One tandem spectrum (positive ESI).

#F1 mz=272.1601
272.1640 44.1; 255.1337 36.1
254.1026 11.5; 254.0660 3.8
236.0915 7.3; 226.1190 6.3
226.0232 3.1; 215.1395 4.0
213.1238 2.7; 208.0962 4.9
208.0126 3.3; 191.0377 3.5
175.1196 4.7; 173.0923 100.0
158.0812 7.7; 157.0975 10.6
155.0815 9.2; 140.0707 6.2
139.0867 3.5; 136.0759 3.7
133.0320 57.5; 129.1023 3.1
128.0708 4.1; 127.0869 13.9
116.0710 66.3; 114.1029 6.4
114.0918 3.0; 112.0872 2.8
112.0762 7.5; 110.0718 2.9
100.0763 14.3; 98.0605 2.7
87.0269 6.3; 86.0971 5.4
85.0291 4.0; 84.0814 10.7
C12H22N3O4+; most likely C12H21N3O4 as [M+H]+. No structure assigned. Retention 22 s.
Fragment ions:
84.0814: C5H10N+
85.0291: C4H5O2+
86.0971: C5H12N+
100.0763: C5H10NO+
112.0762: C6H10NO+
114.1029: C5H12N3+
116.0710: C5H10NO2+
127.0869: C6H11N2O+
128.0708: C6H10NO2+
140.0707: C7H10NO2+
155.0815: C7H11N2O2+
157.0975: C7H13N2O2+
158.0812: C7H12NO3+
173.0923: C7H13N2O3+ (C5H9NO lost)
226.1190: C10H16N3O3+ (C2H6O lost)
255.1337: C12H19N2O4+ (NH3 lost)
272.1640: C12H22N3O4+ precursor

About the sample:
Sample origin: Mus musculus
Instrument: Q Exactive
Preparation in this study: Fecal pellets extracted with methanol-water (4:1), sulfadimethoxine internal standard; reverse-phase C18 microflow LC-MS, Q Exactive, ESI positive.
Run details: material: feces; treatment: normal diet (control); method: C18 reverse phase, ESI positive, Q Exactive, microflow; extract: methanol-water (4:1); time: day 19; health: healthy; diet phase: returned to normal diet
Data set: 09182020 Mouse diet study microflow
Tags: feeding study, iron overload, iron deficiency, metals, iron
Repository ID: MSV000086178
